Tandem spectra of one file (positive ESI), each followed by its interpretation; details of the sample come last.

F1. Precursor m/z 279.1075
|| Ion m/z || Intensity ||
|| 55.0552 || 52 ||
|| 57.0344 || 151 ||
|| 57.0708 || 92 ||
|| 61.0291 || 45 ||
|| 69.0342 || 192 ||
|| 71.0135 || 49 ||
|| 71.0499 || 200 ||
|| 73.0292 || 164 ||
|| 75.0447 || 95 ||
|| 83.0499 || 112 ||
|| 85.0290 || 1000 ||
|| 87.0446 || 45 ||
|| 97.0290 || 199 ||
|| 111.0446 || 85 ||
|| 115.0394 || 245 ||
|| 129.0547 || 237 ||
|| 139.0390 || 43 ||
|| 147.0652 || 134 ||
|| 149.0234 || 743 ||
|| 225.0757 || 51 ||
Ion formula C11H19O8+; adduct and structure open. Likely class: Organooxygen compounds. Confidence 0.99. Collision energy 27.5.
Annotated peaks: 225.0757 C11H13O5+ (3 H2O lost); 149.0234 C8H5O3+; 147.0652 C6H11O4+; 139.0390 C7H7O3+; 129.0547 C6H9O3+; 115.0394 C5H7O3+; 111.0446 C6H7O2+; 97.0290 C5H5O2+; 87.0446 C4H7O2+; 85.0290 C4H5O2+; 83.0499 C5H7O+; 75.0447 C3H7O2+; 73.0292 C3H5O2+; 71.0499 C4H7O+; 71.0135 C3H3O2+; 69.0342 C4H5O+; 61.0291 C2H5O2+; 57.0708 C4H9+; 57.0344 C3H5O+; 55.0552 C4H7+
Ranked candidates for C11H20O9 [M+H-H2O]+: CC1OC(OC2C(O)OCC(O)C2O)C(O)C(O)C1O (11%); none of these (89%)

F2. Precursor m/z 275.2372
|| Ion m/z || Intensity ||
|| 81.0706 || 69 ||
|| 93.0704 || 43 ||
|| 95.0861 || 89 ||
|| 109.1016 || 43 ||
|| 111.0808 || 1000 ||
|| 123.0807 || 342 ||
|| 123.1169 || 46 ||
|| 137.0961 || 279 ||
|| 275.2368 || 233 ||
Likely formula C19H30O ([M+H]+, ion C19H31O+). Likely class: Prenol lipids. Confidence 0.88. Collision energy 27.5.
Annotated peaks: 275.2368 C19H31O+ (precursor); 137.0961 C9H13O+; 123.1169 C9H15+; 123.0807 C8H11O+; 111.0808 C7H11O+; 109.1016 C8H13+; 95.0861 C7H11+; 93.0704 C7H9+; 81.0706 C6H9+
Ranked candidates for C19H30O [M+H]+: C=C1C(=O)CCC2C1(C)CCC1C(C)(C)CCCC12C (18%); CCC1=C2CCC3C(C)(C)CCCC3(C)C2CCC1=O (8%); CC(=O)C1=CC2(C)CCC3C(C)(C)CCCC3(C)C2C1 (4%); CC(C)C1CCC2(C)CC3=CC(=O)CC3C(C)CCC12 (4%); none of these (66%)

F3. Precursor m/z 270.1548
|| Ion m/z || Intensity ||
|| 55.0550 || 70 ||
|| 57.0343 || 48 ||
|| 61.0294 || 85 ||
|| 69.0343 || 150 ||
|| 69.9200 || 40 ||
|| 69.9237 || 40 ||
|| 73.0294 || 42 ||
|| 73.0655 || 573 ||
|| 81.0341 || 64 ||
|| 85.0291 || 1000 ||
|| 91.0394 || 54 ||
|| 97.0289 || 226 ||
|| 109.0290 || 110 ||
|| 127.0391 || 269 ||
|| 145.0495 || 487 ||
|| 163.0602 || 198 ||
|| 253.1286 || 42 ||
Likely formula C10H20O7 ([M+NH4]+, ion C10H24NO7+). Confidence 0.99. Collision energy 27.5.
Annotated peaks: 253.1286 C10H21O7+ (NH3 lost); 145.0495 C6H9O4+; 127.0391 C6H7O3+; 109.0290 C6H5O2+; 97.0289 C5H5O2+; 91.0394 C3H7O3+; 85.0291 C4H5O2+; 81.0341 C5H5O+; 73.0655 C4H9O+; 73.0294 C3H5O2+; 69.0343 C4H5O+; 61.0294 C2H5O2+; 57.0343 C3H5O+; 55.0550 C4H7+
Ranked candidates for C10H20O7 [M+NH4]+: 2,3-Butanediol glucoside, CC(O)C(C)OC1OC(CO)C(O)C(O)C1O (8%); 2-(3-hydroxybutoxy)-6-(hydroxymethyl)oxane-3,4,5-triol, CC(O)CCOC1OC(CO)C(O)C(O)C1O (5%); none of these (87%)

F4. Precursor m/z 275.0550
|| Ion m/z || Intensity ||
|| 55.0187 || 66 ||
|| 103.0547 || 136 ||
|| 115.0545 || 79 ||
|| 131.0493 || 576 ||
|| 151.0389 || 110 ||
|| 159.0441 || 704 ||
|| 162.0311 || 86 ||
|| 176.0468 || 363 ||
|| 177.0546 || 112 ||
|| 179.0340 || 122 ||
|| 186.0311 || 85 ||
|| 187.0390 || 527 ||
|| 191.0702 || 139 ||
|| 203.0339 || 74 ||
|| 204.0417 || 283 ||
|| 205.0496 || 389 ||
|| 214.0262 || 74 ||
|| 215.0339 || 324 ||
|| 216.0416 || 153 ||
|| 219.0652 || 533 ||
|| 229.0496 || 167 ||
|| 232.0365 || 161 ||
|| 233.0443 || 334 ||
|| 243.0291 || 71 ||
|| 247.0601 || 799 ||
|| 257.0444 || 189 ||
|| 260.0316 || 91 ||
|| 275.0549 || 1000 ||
Ion formula C14H11O6+; adduct and structure open. Confidence 1.00. Collision energy 27.5.
Annotated peaks: 275.0549 C14H11O6+ (precursor); 260.0316 C13H8O6+•; 257.0444 C14H9O5+ (H2O lost); 247.0601 C13H11O5+ (CO lost); 243.0291 C13H7O5+ (CH4O lost); 233.0443 C12H9O5+ (C2H2O lost); 232.0365 C12H8O5+•; 229.0496 C13H9O4+ (CH2O2 lost); 219.0652 C12H11O4+ (C2O2 lost); 216.0416 C12H8O4+•; 215.0339 C12H7O4+ (C2H4O2 lost); 205.0496 C11H9O4+ (C3H2O2 lost); 204.0417 C11H8O4+•; 203.0339 C11H7O4+ (C3H4O2 lost); 191.0702 C11H11O3+ (C3O3 lost); 187.0390 C11H7O3+ (C3H4O3 lost); 186.0311 C11H6O3+•; 179.0340 C9H7O4+ (C5H4O2 lost); 177.0546 C10H9O3+ (C4H2O3 lost); 176.0468 C10H8O3+•; 162.0311 C9H6O3+•; 159.0441 C10H7O2+; 151.0389 C8H7O3+; 131.0493 C9H7O+; 115.0545 C9H7+; 103.0547 C8H7+; 55.0187 C3H3O+

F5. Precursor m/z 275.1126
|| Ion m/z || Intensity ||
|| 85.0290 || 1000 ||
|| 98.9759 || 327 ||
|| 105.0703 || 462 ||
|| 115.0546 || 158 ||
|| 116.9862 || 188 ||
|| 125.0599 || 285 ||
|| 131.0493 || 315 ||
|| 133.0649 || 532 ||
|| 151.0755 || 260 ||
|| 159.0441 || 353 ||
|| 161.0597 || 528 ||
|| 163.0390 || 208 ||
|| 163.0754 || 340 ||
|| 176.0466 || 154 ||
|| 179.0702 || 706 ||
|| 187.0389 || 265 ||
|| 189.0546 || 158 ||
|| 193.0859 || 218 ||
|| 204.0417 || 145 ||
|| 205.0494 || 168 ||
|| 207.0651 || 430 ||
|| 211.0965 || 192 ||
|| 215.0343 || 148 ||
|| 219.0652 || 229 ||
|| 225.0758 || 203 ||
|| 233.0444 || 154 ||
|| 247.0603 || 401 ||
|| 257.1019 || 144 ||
Likely formula C12H18O7 ([M+H]+, ion C12H19O7+). Confidence 0.98. Collision energy 27.5.
Annotated peaks: 257.1019 C12H17O6+ (H2O lost); 225.0758 C11H13O5+ (CH6O2 lost); 211.0965 C11H15O4+ (CH2O2 + H2O lost); 207.0651 C11H11O4+ (CH8O3 lost); 205.0494 C11H9O4+ (CH10O3 lost); 193.0859 C11H13O3+ (CH6O4 lost); 189.0546 C11H9O3+ (CH10O4 lost); 187.0389 C11H7O3+ (CH12O4 lost); 179.0702 C10H11O3+ (C2H8O4 lost); 176.0466 C10H8O3+•; 163.0754 C10H11O2+; 163.0390 C9H7O3+; 161.0597 C10H9O2+; 159.0441 C10H7O2+; 151.0755 C9H11O2+; 133.0649 C9H9O+; 131.0493 C9H7O+; 125.0599 C7H9O2+; 115.0546 C9H7+; 105.0703 C8H9+; 85.0290 C4H5O2+

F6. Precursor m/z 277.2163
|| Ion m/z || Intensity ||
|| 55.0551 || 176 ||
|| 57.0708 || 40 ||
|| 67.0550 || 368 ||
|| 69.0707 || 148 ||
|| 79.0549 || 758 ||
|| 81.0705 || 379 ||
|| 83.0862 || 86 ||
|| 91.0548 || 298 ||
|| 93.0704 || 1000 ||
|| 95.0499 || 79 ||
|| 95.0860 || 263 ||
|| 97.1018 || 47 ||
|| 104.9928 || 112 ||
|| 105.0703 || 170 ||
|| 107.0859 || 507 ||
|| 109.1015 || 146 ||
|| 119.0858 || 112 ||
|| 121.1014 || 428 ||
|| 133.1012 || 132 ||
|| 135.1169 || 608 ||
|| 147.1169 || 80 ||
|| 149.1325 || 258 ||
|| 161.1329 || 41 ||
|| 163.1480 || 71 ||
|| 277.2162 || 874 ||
Ion formula C18H29O2+; adduct and structure open. Likely class: Fatty Acyls. Confidence 1.00. Collision energy 27.5.
Annotated peaks: 277.2162 C18H29O2+ (precursor); 163.1480 C12H19+; 161.1329 C12H17+; 149.1325 C11H17+; 147.1169 C11H15+; 135.1169 C10H15+; 133.1012 C10H13+; 121.1014 C9H13+; 119.0858 C9H11+; 109.1015 C8H13+; 107.0859 C8H11+; 105.0703 C8H9+; 97.1018 C7H13+; 95.0860 C7H11+; 95.0499 C6H7O+; 93.0704 C7H9+; 91.0548 C7H7+; 83.0862 C6H11+; 81.0705 C6H9+; 79.0549 C6H7+; 69.0707 C5H9+; 67.0550 C5H7+; 57.0708 C4H9+; 55.0551 C4H7+

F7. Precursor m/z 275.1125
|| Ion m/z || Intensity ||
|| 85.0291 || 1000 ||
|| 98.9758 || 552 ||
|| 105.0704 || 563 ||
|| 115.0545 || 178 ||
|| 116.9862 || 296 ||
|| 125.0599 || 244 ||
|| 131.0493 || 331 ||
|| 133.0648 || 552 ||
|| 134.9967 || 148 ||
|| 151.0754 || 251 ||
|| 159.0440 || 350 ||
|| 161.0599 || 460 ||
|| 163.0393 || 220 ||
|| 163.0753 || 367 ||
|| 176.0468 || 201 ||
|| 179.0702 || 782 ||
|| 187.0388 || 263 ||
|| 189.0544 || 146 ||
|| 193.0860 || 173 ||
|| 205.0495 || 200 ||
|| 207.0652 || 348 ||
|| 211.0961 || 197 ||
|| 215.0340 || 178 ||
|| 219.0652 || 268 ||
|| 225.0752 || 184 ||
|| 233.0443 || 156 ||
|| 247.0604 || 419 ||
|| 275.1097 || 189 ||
Likely formula C12H18O7 ([M+H]+, ion C12H19O7+). Confidence 0.98. Collision energy 27.5.
Annotated peaks: 275.1097 C12H19O7+ (precursor); 225.0752 C11H13O5+ (CH6O2 lost); 211.0961 C11H15O4+ (CH2O2 + H2O lost); 207.0652 C11H11O4+ (CH8O3 lost); 205.0495 C11H9O4+ (CH10O3 lost); 193.0860 C11H13O3+ (CH6O4 lost); 189.0544 C11H9O3+ (CH10O4 lost); 187.0388 C11H7O3+ (CH12O4 lost); 179.0702 C10H11O3+ (C2H8O4 lost); 176.0468 C10H8O3+•; 163.0753 C10H11O2+; 163.0393 C9H7O3+; 161.0599 C10H9O2+; 159.0440 C10H7O2+; 151.0754 C9H11O2+; 133.0648 C9H9O+; 131.0493 C9H7O+; 125.0599 C7H9O2+; 115.0545 C9H7+; 105.0704 C8H9+; 85.0291 C4H5O2+

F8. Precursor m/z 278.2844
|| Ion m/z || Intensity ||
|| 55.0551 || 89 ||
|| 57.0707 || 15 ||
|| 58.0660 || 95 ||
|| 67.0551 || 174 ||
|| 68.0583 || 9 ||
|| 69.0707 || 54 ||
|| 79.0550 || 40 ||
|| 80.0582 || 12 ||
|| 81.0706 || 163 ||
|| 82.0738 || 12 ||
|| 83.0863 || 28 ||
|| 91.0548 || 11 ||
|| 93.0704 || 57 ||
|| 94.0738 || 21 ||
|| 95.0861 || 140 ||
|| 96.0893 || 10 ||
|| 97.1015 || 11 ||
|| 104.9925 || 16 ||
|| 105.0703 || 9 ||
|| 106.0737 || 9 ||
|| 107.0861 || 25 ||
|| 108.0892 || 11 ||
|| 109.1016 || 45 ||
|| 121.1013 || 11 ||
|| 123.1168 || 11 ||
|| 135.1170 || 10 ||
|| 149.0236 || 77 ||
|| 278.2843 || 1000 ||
Likely formula C19H35N ([M+H]+, ion C19H36N+). Confidence 0.90. Collision energy 27.5.
Annotated peaks: 278.2843 C19H36N+ (precursor); 135.1170 C10H15+; 123.1168 C9H15+; 121.1013 C9H13+; 109.1016 C8H13+; 107.0861 C8H11+; 105.0703 C8H9+; 97.1015 C7H13+; 95.0861 C7H11+; 93.0704 C7H9+; 91.0548 C7H7+; 83.0863 C6H11+; 81.0706 C6H9+; 79.0550 C6H7+; 69.0707 C5H9+; 67.0551 C5H7+; 58.0660 C3H8N+; 57.0707 C4H9+; 55.0551 C4H7+

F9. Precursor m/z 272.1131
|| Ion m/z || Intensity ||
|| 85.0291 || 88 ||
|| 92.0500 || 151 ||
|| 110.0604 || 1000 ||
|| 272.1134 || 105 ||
Likely formula C12H17NO6 ([M+H]+, ion C12H18NO6+). Confidence 0.97. Collision energy 27.5.
Annotated peaks: 272.1134 C12H18NO6+ (precursor); 110.0604 C6H8NO+; 92.0500 C6H6N+; 85.0291 C4H5O2+
Ranked candidates for C12H17NO6 [M+H]+: P-aminophenyl-alpha-galactopyranoside, Nc1ccc(OC2OC(CO)C(O)C(O)C2O)cc1 (11%); none of these (89%)

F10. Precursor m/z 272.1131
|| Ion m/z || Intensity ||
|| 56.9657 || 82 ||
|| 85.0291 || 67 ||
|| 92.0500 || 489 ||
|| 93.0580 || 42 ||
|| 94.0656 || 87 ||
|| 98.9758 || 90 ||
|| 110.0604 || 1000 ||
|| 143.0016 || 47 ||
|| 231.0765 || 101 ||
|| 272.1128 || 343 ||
Likely formula C12H17NO6 ([M+H]+, ion C12H18NO6+). Confidence 0.95. Collision energy 27.5.
Annotated peaks: 272.1128 C12H18NO6+ (precursor); 110.0604 C6H8NO+; 94.0656 C6H8N+; 92.0500 C6H6N+; 85.0291 C4H5O2+

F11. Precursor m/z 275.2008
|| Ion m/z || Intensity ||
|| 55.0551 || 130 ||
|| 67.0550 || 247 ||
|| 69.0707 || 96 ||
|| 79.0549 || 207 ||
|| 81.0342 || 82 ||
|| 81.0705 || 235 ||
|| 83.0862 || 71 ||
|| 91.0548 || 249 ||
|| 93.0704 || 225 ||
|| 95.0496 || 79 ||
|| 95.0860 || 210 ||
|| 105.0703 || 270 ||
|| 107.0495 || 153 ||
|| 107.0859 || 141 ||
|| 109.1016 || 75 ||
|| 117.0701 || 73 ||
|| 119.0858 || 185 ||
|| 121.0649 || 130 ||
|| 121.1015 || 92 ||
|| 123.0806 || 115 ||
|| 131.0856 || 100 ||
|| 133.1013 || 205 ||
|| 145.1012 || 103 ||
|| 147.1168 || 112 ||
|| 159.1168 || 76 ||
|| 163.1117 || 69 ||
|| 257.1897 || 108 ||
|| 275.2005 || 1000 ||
Ion formula C18H27O2+; adduct and structure open. Likely class: Fatty Acyls. Confidence 1.00. Collision energy 27.5.
Annotated peaks: 275.2005 C18H27O2+ (precursor); 257.1897 C18H25O+ (H2O lost); 163.1117 C11H15O+; 159.1168 C12H15+; 147.1168 C11H15+; 145.1012 C11H13+; 133.1013 C10H13+; 131.0856 C10H11+; 123.0806 C8H11O+; 121.1015 C9H13+; 121.0649 C8H9O+; 119.0858 C9H11+; 117.0701 C9H9+; 109.1016 C8H13+; 107.0859 C8H11+; 107.0495 C7H7O+; 105.0703 C8H9+; 95.0860 C7H11+; 95.0496 C6H7O+; 93.0704 C7H9+; 91.0548 C7H7+; 83.0862 C6H11+; 81.0705 C6H9+; 81.0342 C5H5O+; 79.0549 C6H7+; 69.0707 C5H9+; 67.0550 C5H7+; 55.0551 C4H7+

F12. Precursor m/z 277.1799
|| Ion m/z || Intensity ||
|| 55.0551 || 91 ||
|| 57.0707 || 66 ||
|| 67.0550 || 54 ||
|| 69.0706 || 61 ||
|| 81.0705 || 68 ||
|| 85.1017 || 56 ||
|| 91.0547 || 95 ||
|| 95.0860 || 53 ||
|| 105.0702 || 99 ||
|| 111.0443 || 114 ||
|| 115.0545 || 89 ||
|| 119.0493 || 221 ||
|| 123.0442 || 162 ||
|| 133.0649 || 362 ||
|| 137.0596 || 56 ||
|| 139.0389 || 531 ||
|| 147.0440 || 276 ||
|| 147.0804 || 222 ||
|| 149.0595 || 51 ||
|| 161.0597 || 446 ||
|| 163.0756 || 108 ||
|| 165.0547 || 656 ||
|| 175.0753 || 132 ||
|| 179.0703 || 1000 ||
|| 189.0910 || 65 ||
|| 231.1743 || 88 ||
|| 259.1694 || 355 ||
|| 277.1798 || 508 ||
Ion formula C17H25O3+; adduct and structure open. Confidence 0.98. Collision energy 27.5.
Annotated peaks: 277.1798 C17H25O3+ (precursor); 259.1694 C17H23O2+ (H2O lost); 231.1743 C16H23O+ (CH2O2 lost); 189.0910 C12H13O2+ (C5H12O lost); 179.0703 C10H11O3+ (C7H14 lost); 175.0753 C11H11O2+; 165.0547 C9H9O3+; 163.0756 C10H11O2+; 161.0597 C10H9O2+; 149.0595 C9H9O2+; 147.0804 C10H11O+; 147.0440 C9H7O2+; 139.0389 C7H7O3+; 137.0596 C8H9O2+; 133.0649 C9H9O+; 123.0442 C7H7O2+; 119.0493 C8H7O+; 115.0545 C9H7+; 111.0443 C6H7O2+; 105.0702 C8H9+; 95.0860 C7H11+; 91.0547 C7H7+; 85.1017 C6H13+; 81.0705 C6H9+; 69.0706 C5H9+; 67.0550 C5H7+; 57.0707 C4H9+; 55.0551 C4H7+

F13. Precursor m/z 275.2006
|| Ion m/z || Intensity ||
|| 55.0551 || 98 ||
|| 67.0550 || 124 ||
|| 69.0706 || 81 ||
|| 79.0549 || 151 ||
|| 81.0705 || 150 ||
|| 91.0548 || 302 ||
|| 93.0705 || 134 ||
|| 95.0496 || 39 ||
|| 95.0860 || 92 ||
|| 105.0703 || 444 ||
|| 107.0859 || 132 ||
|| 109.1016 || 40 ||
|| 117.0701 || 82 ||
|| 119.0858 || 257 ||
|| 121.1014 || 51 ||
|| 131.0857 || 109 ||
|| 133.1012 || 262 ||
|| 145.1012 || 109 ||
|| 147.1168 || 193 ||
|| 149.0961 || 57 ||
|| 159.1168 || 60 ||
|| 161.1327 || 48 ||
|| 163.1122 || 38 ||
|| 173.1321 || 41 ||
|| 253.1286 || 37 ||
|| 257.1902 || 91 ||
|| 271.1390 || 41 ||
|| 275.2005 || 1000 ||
Ion formula C18H27O2+; adduct and structure open. Likely class: Fatty Acyls. Confidence 1.00. Collision energy 27.5.
Annotated peaks: 275.2005 C18H27O2+ (precursor); 257.1902 C18H25O+ (H2O lost); 173.1321 C13H17+; 163.1122 C11H15O+; 161.1327 C12H17+; 159.1168 C12H15+; 149.0961 C10H13O+; 147.1168 C11H15+; 145.1012 C11H13+; 133.1012 C10H13+; 131.0857 C10H11+; 121.1014 C9H13+; 119.0858 C9H11+; 117.0701 C9H9+; 109.1016 C8H13+; 107.0859 C8H11+; 105.0703 C8H9+; 95.0860 C7H11+; 95.0496 C6H7O+; 93.0705 C7H9+; 91.0548 C7H7+; 81.0705 C6H9+; 79.0549 C6H7+; 69.0706 C5H9+; 67.0550 C5H7+; 55.0551 C4H7+

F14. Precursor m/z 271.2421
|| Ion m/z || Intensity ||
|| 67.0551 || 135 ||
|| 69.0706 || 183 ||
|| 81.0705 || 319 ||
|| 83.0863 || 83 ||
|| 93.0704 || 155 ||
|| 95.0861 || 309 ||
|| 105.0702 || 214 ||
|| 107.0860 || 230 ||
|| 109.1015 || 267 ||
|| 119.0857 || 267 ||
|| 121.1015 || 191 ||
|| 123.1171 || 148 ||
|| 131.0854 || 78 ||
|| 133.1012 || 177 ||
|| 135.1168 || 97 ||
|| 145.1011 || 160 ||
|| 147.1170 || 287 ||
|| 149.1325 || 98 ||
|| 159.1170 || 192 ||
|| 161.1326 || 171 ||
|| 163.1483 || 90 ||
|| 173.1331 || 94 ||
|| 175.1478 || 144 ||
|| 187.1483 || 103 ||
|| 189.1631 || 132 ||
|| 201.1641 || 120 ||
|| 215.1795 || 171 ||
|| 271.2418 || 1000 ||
Ion formula C20H31+; adduct and structure open. Confidence 1.00. Collision energy 27.5.
Annotated peaks: 271.2418 C20H31+ (precursor); 215.1795 C16H23+ (C4H8 lost); 201.1641 C15H21+ (C5H10 lost); 189.1631 C14H21+ (C6H10 lost); 187.1483 C14H19+ (C6H12 lost); 175.1478 C13H19+ (C7H12 lost); 173.1331 C13H17+ (C7H14 lost); 163.1483 C12H19+; 161.1326 C12H17+; 159.1170 C12H15+; 149.1325 C11H17+; 147.1170 C11H15+; 145.1011 C11H13+; 135.1168 C10H15+; 133.1012 C10H13+; 131.0854 C10H11+; 123.1171 C9H15+; 121.1015 C9H13+; 119.0857 C9H11+; 109.1015 C8H13+; 107.0860 C8H11+; 105.0702 C8H9+; 95.0861 C7H11+; 93.0704 C7H9+; 83.0863 C6H11+; 81.0705 C6H9+; 69.0706 C5H9+; 67.0551 C5H7+

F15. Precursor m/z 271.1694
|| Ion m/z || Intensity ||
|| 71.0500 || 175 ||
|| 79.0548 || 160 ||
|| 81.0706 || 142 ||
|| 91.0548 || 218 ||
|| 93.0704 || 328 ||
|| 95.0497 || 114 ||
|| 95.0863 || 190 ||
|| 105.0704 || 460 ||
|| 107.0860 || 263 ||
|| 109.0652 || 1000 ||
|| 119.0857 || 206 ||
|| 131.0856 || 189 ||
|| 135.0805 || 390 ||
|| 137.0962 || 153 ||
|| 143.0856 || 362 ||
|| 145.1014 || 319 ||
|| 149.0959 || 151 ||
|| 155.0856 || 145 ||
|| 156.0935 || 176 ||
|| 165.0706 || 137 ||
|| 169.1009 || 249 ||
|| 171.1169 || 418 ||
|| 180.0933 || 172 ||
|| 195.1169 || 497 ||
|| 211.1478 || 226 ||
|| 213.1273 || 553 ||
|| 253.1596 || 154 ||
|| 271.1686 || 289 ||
Ion formula C18H23O2+; adduct and structure open. Confidence 0.99. Collision energy 27.5.
Annotated peaks: 271.1686 C18H23O2+ (precursor); 253.1596 C18H21O+ (H2O lost); 213.1273 C15H17O+ (C3H6O lost); 211.1478 C16H19+ (C2H4O2 lost); 195.1169 C15H15+ (C3H8O2 lost); 180.0933 C14H12+•; 171.1169 C13H15+; 169.1009 C13H13+; 156.0935 C12H12+•; 155.0856 C12H11+; 149.0959 C10H13O+; 145.1014 C11H13+; 143.0856 C11H11+; 137.0962 C9H13O+; 135.0805 C9H11O+; 131.0856 C10H11+; 119.0857 C9H11+; 109.0652 C7H9O+; 107.0860 C8H11+; 105.0704 C8H9+; 95.0863 C7H11+; 95.0497 C6H7O+; 93.0704 C7H9+; 91.0548 C7H7+; 81.0706 C6H9+; 79.0548 C6H7+; 71.0500 C4H7O+
Ranked candidates for C18H22O2 [M+H]+: 6,11-dimethylhexadeca-3,5,7,9,11,13-hexaene-2,15-dione, CC(=O)C=CC=C(C)C=CC=CC(C)=CC=CC(C)=O (29%); octadeca-3,15-dien-8,10-diyne-2,17-dione, CC(=O)C=CCCCC#CC#CCCCC=CC(C)=O (11%); none of these (60%)

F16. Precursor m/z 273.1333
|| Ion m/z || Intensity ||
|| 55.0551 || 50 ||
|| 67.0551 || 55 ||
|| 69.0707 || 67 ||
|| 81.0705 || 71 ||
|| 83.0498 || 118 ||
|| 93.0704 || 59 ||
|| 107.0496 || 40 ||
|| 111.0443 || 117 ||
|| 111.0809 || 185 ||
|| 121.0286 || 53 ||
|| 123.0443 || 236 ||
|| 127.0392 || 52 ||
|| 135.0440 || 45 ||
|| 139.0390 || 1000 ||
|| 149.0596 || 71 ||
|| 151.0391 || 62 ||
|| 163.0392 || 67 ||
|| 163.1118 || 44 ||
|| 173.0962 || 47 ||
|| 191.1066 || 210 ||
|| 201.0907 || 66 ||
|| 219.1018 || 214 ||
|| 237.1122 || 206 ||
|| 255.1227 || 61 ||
Likely formula C13H20O6 ([M+H]+, ion C13H21O6+). Confidence 0.92. Collision energy 27.5.
Annotated peaks: 255.1227 C13H19O5+ (H2O lost); 237.1122 C13H17O4+ (2 H2O lost); 219.1018 C13H15O3+ (3 H2O lost); 201.0907 C13H13O2+ (H8O4 lost); 191.1066 C12H15O2+ (CH6O4 lost); 173.0962 C12H13O+; 163.1118 C11H15O+; 149.0596 C9H9O2+; 139.0390 C7H7O3+; 135.0440 C8H7O2+; 127.0392 C6H7O3+; 123.0443 C7H7O2+; 121.0286 C7H5O2+; 111.0809 C7H11O+; 111.0443 C6H7O2+; 107.0496 C7H7O+; 93.0704 C7H9+; 83.0498 C5H7O+; 81.0705 C6H9+; 69.0707 C5H9+; 67.0551 C5H7+; 55.0551 C4H7+

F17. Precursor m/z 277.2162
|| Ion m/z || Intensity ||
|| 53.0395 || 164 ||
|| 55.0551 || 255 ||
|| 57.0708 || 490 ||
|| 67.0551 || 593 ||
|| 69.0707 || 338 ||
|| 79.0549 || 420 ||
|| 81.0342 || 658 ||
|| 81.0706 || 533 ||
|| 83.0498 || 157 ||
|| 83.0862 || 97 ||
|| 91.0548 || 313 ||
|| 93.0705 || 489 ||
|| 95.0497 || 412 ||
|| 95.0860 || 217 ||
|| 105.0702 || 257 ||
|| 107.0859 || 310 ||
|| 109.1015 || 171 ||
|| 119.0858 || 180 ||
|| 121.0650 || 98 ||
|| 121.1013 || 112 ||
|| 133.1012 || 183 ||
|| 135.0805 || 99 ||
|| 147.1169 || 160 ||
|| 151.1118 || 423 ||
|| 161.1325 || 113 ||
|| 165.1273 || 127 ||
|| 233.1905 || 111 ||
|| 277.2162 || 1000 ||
Ion formula C18H29O2+; adduct and structure open. Confidence 1.00. Collision energy 27.5.
Annotated peaks: 277.2162 C18H29O2+ (precursor); 233.1905 C16H25O+ (C2H4O lost); 165.1273 C11H17O+; 161.1325 C12H17+; 151.1118 C10H15O+; 147.1169 C11H15+; 135.0805 C9H11O+; 133.1012 C10H13+; 121.1013 C9H13+; 121.0650 C8H9O+; 119.0858 C9H11+; 109.1015 C8H13+; 107.0859 C8H11+; 105.0702 C8H9+; 95.0860 C7H11+; 95.0497 C6H7O+; 93.0705 C7H9+; 91.0548 C7H7+; 83.0862 C6H11+; 83.0498 C5H7O+; 81.0706 C6H9+; 81.0342 C5H5O+; 79.0549 C6H7+; 69.0707 C5H9+; 67.0551 C5H7+; 57.0708 C4H9+; 55.0551 C4H7+; 53.0395 C4H5+

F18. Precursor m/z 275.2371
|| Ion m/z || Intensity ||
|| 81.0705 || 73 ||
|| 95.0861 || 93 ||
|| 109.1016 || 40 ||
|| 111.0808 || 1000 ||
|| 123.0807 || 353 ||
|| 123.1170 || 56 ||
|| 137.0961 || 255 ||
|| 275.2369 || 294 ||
Likely formula C19H30O ([M+H]+, ion C19H31O+). Likely class: Prenol lipids. Confidence 0.88. Collision energy 27.5.
Annotated peaks: 275.2369 C19H31O+ (precursor); 137.0961 C9H13O+; 123.1170 C9H15+; 123.0807 C8H11O+; 111.0808 C7H11O+; 109.1016 C8H13+; 95.0861 C7H11+; 81.0705 C6H9+
Ranked candidates for C19H30O [M+H]+: C=C1C(=O)CCC2C1(C)CCC1C(C)(C)CCCC12C (18%); CCC1=C2CCC3C(C)(C)CCCC3(C)C2CCC1=O (8%); CC(=O)C1=CC2(C)CCC3C(C)(C)CCCC3(C)C2C1 (4%); CC(C)C1CCC2(C)CC3=CC(=O)CC3C(C)CCC12 (4%); none of these (66%)

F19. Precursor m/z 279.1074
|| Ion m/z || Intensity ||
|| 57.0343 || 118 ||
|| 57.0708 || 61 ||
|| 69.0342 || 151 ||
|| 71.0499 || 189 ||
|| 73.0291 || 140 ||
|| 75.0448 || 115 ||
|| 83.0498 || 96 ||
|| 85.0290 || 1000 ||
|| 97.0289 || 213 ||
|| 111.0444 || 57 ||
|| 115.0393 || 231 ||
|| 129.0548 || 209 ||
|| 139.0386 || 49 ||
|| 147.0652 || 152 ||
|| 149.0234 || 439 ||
Ion formula C11H19O8+; adduct and structure open. Likely class: Organooxygen compounds. Confidence 0.99. Collision energy 27.5.
Annotated peaks: 149.0234 C8H5O3+; 147.0652 C6H11O4+; 139.0386 C7H7O3+; 129.0548 C6H9O3+; 115.0393 C5H7O3+; 111.0444 C6H7O2+; 97.0289 C5H5O2+; 85.0290 C4H5O2+; 83.0498 C5H7O+; 75.0448 C3H7O2+; 73.0291 C3H5O2+; 71.0499 C4H7O+; 69.0342 C4H5O+; 57.0708 C4H9+; 57.0343 C3H5O+
Ranked candidates for C11H20O9 [M+H-H2O]+: CC1OC(OC2C(O)OCC(O)C2O)C(O)C(O)C1O (11%); none of these (89%)

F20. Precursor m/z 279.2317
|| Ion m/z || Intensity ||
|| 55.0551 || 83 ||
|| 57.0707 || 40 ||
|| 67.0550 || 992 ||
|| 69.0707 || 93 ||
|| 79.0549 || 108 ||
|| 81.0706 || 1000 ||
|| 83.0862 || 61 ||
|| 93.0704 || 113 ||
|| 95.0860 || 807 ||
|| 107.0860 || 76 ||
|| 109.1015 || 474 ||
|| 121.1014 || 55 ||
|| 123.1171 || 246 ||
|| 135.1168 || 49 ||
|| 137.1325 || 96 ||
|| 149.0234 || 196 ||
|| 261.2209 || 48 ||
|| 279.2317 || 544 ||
Ion formula C18H31O2+; adduct and structure open. Likely class: Fatty Acyls. Confidence 1.00. Collision energy 27.5.
Annotated peaks: 279.2317 C18H31O2+ (precursor); 261.2209 C18H29O+ (H2O lost); 137.1325 C10H17+; 135.1168 C10H15+; 123.1171 C9H15+; 121.1014 C9H13+; 109.1015 C8H13+; 107.0860 C8H11+; 95.0860 C7H11+; 93.0704 C7H9+; 83.0862 C6H11+; 81.0706 C6H9+; 79.0549 C6H7+; 69.0707 C5H9+; 67.0550 C5H7+; 57.0707 C4H9+; 55.0551 C4H7+

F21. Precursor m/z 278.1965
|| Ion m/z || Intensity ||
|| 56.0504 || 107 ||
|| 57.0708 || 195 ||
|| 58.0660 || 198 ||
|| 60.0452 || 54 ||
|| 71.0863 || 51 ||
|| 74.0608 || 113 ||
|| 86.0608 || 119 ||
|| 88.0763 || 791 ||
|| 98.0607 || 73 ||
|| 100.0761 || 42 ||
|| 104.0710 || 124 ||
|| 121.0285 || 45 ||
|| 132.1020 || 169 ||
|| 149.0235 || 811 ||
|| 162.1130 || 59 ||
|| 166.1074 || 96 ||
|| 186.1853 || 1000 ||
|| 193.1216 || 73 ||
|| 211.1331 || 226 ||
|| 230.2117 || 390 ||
Ion formula C13H28NO5+; adduct and structure open. Confidence 0.95. Collision energy 27.5.
Annotated peaks: 211.1331 C12H19O3+ (CH9NO2 lost); 193.1216 C12H17O2+ (CH11NO3 lost); 186.1853 C11H24NO+ (C2H4O4 lost); 166.1074 C6H16NO4+; 162.1130 C7H16NO3+; 121.0285 C7H5O2+; 71.0863 C5H11+; 57.0708 C4H9+

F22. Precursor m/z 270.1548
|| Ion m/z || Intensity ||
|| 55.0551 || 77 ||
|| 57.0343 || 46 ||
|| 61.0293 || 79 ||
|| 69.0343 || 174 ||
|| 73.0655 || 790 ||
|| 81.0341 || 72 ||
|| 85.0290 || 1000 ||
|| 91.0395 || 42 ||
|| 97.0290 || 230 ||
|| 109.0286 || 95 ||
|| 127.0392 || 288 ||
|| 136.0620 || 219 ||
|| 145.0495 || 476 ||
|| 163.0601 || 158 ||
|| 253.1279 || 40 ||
Likely formula C10H20O7 ([M+NH4]+, ion C10H24NO7+). Confidence 0.97. Collision energy 27.5.
Annotated peaks: 253.1279 C10H21O7+ (NH3 lost); 145.0495 C6H9O4+; 127.0392 C6H7O3+; 109.0286 C6H5O2+; 97.0290 C5H5O2+; 91.0395 C3H7O3+; 85.0290 C4H5O2+; 81.0341 C5H5O+; 73.0655 C4H9O+; 69.0343 C4H5O+; 61.0293 C2H5O2+; 57.0343 C3H5O+; 55.0551 C4H7+
Ranked candidates for C10H20O7 [M+NH4]+: 2,3-Butanediol glucoside, CC(O)C(C)OC1OC(CO)C(O)C(O)C1O (8%); 2-(3-hydroxybutoxy)-6-(hydroxymethyl)oxane-3,4,5-triol, CC(O)CCOC1OC(CO)C(O)C(O)C1O (5%); none of these (87%)

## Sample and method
Species named by the depositors: Ardisia japonica
Acquired on: Q Exactive
Dataset: Reference metabolome of Ardisia japonica, several tissues, redundant spectra removed
